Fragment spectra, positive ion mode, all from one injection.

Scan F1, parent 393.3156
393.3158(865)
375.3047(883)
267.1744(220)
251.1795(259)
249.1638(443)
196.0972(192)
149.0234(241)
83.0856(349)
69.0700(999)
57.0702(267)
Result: Composition C28H41O+; not identified further. Likely class: Steroids and steroid derivatives. Confidence 0.96. tR 456 s.
Assigned peaks: 393.3158 C28H41O+ (precursor); 375.3047 C28H39+ (H2O lost); 267.1744 C19H23O+; 251.1795 C19H23+; 249.1638 C19H21+; 83.0856 C6H11+; 69.0700 C5H9+; 57.0702 C4H9+

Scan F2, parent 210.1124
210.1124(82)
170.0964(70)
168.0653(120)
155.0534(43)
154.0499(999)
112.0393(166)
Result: Composition C11H16NO3+; not identified further. Confidence 1.00. tR 472 s.
Assigned peaks: 210.1124 C11H16NO3+ (precursor); 168.0653 C8H10NO3+ (C3H6 lost); 154.0499 C7H8NO3+ (C4H8 lost); 112.0393 C5H6NO2+ (C6H10O lost)

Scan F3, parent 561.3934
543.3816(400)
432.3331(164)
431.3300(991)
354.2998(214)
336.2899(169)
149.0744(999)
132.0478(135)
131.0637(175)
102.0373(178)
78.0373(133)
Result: Likely formula C29H56N2O6S ([M+H]+, ion C29H57N2O6S+). Another ion of the same compound would help confirm this. Confidence 0.92. tR 468 s.
Assigned peaks: 543.3816 C29H55N2O5S+ (H2O lost); 431.3300 C23H47N2O3S+; 354.2998 C21H40NO3+; 336.2899 C21H38NO2+; 149.0744 C5H13N2OS+; 132.0478 C5H10NOS+; 131.0637 C5H11N2S+; 102.0373 C4H8NS+; 78.0373 C2H8NS+

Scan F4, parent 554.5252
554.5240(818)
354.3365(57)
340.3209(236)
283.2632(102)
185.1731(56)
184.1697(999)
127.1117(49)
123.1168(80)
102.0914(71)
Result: Best ion formula, uncertain: C33H68N3O3+. Another ion of the same compound would help confirm this. Confidence 0.60. tR 478 s.
Assigned peaks: 554.5240 C33H68N3O3+ (precursor); 354.3365 C22H44NO2+; 340.3209 C21H42NO2+; 283.2632 C18H35O2+; 184.1697 C11H22NO+; 127.1117 C8H15O+; 123.1168 C9H15+; 102.0914 C5H12NO+

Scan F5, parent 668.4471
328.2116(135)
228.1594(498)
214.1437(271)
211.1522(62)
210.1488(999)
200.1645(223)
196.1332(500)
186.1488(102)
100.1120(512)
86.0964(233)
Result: Composition C35H62N3O9+; not identified further. Likely class: Peptidomimetics. Confidence 1.00. tR 467 s.
Assigned peaks: 328.2116 C17H30NO5+; 228.1594 C12H22NO3+; 214.1437 C11H20NO3+; 210.1488 C12H20NO2+; 200.1645 C11H22NO2+; 196.1332 C11H18NO2+; 186.1488 C10H20NO2+; 100.1120 C6H14N+; 86.0964 C5H12N+

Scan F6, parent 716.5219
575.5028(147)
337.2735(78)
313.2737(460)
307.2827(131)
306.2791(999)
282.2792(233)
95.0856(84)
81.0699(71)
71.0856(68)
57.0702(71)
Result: [M+H]+ of PE 34:2, C39H74NO8P. Confidence 0.93. tR 475 s.
Assigned peaks: 575.5028 C37H67O4+; 337.2735 C21H37O3+; 313.2737 C19H37O3+; 306.2791 C20H36NO+; 282.2792 C18H36NO+; 95.0856 C7H11+; 81.0699 C6H9+; 71.0856 C5H11+; 57.0702 C4H9+

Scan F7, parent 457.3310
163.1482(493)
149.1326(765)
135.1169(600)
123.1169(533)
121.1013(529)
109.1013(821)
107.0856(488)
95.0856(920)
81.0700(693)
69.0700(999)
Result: Likely formula C29H44O4 ([M+H]+, ion C29H45O4+). Likely class: Prenol lipids. Confidence 0.79. tR 460 s.
Assigned peaks: 163.1482 C12H19+; 149.1326 C11H17+; 135.1169 C10H15+; 123.1169 C9H15+; 109.1013 C8H13+; 107.0856 C8H11+; 95.0856 C7H11+; 81.0700 C6H9+; 69.0700 C5H9+

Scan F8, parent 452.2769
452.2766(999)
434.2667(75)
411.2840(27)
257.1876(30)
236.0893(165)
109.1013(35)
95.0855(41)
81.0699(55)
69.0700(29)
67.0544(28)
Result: Likely formula C26H39NO4 ([M+Na]+, ion C26H39NNaO4+). Confidence 0.94. tR 474 s.
Assigned peaks: 452.2766 C26H39NNaO4+ (precursor); 434.2667 C26H37NNaO3+ (H2O lost); 257.1876 C16H26NaO+; 236.0893 C10H15NNaO4+; 109.1013 C8H13+; 95.0855 C7H11+; 81.0699 C6H9+; 69.0700 C5H9+; 67.0544 C5H7+

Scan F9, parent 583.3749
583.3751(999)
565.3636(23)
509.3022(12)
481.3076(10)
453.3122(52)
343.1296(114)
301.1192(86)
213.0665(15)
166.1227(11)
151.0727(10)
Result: Likely formula C29H56N2O6S ([M+Na]+, ion C29H56N2NaO6S+). Confidence 0.99. tR 466 s.
Possible structures for C29H56N2O6S [M+Na]+ (probability): CCCCCCCCCCCCCCCC(O)CC(=O)SCCNC(=O)CCNC(=O)C(O)C(C)(C)CO (in silico), p=22%; none of these, p=78%
Assigned peaks: 583.3751 C29H56N2NaO6S+ (precursor); 565.3636 C29H54N2NaO5S+ (H2O lost); 509.3022 C25H46N2NaO5S+ (C4H10O lost); 481.3076 C24H46N2NaO4S+; 453.3122 C23H46N2NaO3S+; 343.1296 C13H24N2NaO5S+; 166.1227 C10H16NO+; 151.0727 C7H12NaO2+

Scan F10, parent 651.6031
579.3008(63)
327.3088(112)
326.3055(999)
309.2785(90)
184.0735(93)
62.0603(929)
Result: Composition C40H79N2O4+; not identified further. Likely class: Organonitrogen compounds. Confidence 1.00. tR 458 s.
Assigned peaks: 326.3055 C20H40NO2+; 309.2785 C20H37O2+; 62.0603 C2H8NO+

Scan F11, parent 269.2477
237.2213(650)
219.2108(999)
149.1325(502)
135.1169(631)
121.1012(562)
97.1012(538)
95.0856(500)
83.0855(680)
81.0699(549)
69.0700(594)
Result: Composition C17H33O2+; not identified further. Likely class: Fatty Acyls. Confidence 1.00. tR 463 s.
Possible structures for C17H34O3 [M+H-H2O]+ (probability): methyl 7-hydroxyhexadecanoate, CCCCCCCCCC(O)CCCCCC(=O)OC, p=7%; methyl 10-hydroxyhexadecanoate, CCCCCCC(O)CCCCCCCCC(=O)OC, p=7%; methyl 8-hydroxyhexadecanoate, CCCCCCCCC(O)CCCCCCC(=O)OC, p=6%; methyl 6-hydroxyhexadecanoate, CCCCCCCCCCC(O)CCCCC(=O)OC, p=5%; methyl 9-hydroxyhexadecanoate, CCCCCCCC(O)CCCCCCCC(=O)OC, p=3%; none of these, p=72%
Assigned peaks: 237.2213 C16H29O+ (CH4O lost); 219.2108 C16H27+ (CH6O2 lost); 135.1169 C10H15+; 97.1012 C7H13+; 95.0856 C7H11+; 83.0855 C6H11+; 81.0699 C6H9+; 69.0700 C5H9+

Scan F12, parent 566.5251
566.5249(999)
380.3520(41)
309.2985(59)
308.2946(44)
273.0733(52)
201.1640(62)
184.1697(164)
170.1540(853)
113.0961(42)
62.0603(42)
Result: Likely formula C34H67N3O3 ([M+H]+, ion C34H68N3O3+). Likely class: Fatty Acyls. Confidence 0.84. tR 472 s.
Assigned peaks: 566.5249 C34H68N3O3+ (precursor); 380.3520 C24H46NO2+; 308.2946 C20H38NO+; 201.1640 C15H21+; 184.1697 C11H22NO+; 170.1540 C10H20NO+; 113.0961 C7H13O+; 62.0603 C2H8NO+

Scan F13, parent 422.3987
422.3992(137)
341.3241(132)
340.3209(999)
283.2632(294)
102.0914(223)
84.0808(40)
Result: Composition C27H52NO2+; not identified further. Confidence 0.96. tR 472 s.
Assigned peaks: 422.3992 C27H52NO2+ (precursor); 340.3209 C21H42NO2+ (C6H10 lost); 283.2632 C18H35O2+; 102.0914 C5H12NO+; 84.0808 C5H10N+

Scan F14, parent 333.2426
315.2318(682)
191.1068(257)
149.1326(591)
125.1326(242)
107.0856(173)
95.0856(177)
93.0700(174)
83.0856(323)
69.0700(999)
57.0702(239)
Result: Composition C21H33O3+; not identified further. Likely class: Prenol lipids. Confidence 1.00. tR 455 s.
Assigned peaks: 315.2318 C21H31O2+ (H2O lost); 191.1068 C12H15O2+; 149.1326 C11H17+; 125.1326 C9H17+; 107.0856 C8H11+; 95.0856 C7H11+; 93.0700 C7H9+; 83.0856 C6H11+; 69.0700 C5H9+; 57.0702 C4H9+

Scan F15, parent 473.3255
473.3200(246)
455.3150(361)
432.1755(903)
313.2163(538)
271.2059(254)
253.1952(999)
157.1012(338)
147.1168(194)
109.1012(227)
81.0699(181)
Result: Likely formula C29H44O5 ([M+H]+, ion C29H45O5+). Confidence 0.99. tR 471 s.
Assigned peaks: 455.3150 C29H43O4+ (H2O lost); 313.2163 C21H29O2+; 271.2059 C19H27O+; 253.1952 C19H25+; 157.1012 C12H13+; 147.1168 C11H15+; 109.1012 C8H13+; 81.0699 C6H9+

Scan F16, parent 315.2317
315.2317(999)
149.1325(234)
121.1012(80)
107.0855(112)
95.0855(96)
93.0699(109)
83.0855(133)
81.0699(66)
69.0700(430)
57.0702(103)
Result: Composition C21H31O2+; not identified further. Confidence 1.00. tR 475 s.
Assigned peaks: 315.2317 C21H31O2+ (precursor); 149.1325 C11H17+; 107.0855 C8H11+; 95.0855 C7H11+; 93.0699 C7H9+; 83.0855 C6H11+; 81.0699 C6H9+; 69.0700 C5H9+; 57.0702 C4H9+

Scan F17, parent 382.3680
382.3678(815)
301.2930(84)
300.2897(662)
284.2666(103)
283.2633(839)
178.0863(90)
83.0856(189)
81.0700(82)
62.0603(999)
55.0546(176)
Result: NAE 22:1, C24H47NO2, [M+H]+; N-acylethanolamine by its class-specific fragments. The chain is known only by its carbons and double bonds. tR 461 s.
Assigned peaks: 382.3678 C24H48NO2+ (precursor); 300.2897 C18H38NO2+ (C6H10 lost); 283.2633 C18H35O2+ (C6H13N lost); 83.0856 C6H11+; 81.0700 C6H9+; 62.0603 C2H8NO+; 55.0546 C4H7+

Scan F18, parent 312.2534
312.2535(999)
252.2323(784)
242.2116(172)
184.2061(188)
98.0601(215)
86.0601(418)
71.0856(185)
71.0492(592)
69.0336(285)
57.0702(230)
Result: Composition C18H34NO3+; not identified further. Confidence 0.98. tR 462 s.
Assigned peaks: 312.2535 C18H34NO3+ (precursor); 252.2323 C16H30NO+ (C2H4O2 lost); 242.2116 C14H28NO2+ (C4H6O lost); 184.2061 C12H26N+; 98.0601 C5H8NO+; 86.0601 C4H8NO+; 71.0856 C5H11+; 71.0492 C4H7O+; 69.0336 C4H5O+; 57.0702 C4H9+

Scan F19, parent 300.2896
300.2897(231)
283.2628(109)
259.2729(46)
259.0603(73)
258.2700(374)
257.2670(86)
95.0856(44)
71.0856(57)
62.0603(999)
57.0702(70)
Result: Lipid: NAE 16:0 (C18H37NO2, [M+H]+). Branching and the place of the chain on the backbone are not determined. tR 465 s.
Assigned peaks: 300.2897 C18H38NO2+ (precursor); 283.2628 C18H35O2+ (NH3 lost); 95.0856 C7H11+; 71.0856 C5H11+; 62.0603 C2H8NO+; 57.0702 C4H9+

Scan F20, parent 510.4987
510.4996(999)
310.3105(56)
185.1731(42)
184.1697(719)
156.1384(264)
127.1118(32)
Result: Likely formula C31H63N3O2 ([M+H]+, ion C31H64N3O2+). Likely class: Fatty Acyls. Confidence 0.73. tR 477 s.
Assigned peaks: 510.4996 C31H64N3O2+ (precursor); 310.3105 C20H40NO+; 184.1697 C11H22NO+; 156.1384 C9H18NO+; 127.1118 C8H15O+

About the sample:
Sample origin: Alternaria
Mass spectrometer: Q Exactive
Preparation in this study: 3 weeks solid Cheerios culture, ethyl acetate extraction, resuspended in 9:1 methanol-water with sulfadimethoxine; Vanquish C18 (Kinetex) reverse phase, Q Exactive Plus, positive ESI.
Sample metadata: material: fungal culture extract; extract: ethyl acetate; time: 3 weeks; method: C18 reverse phase, positive ESI, Q Exactive
Study: Chemical and Genetic Fungal Diversity
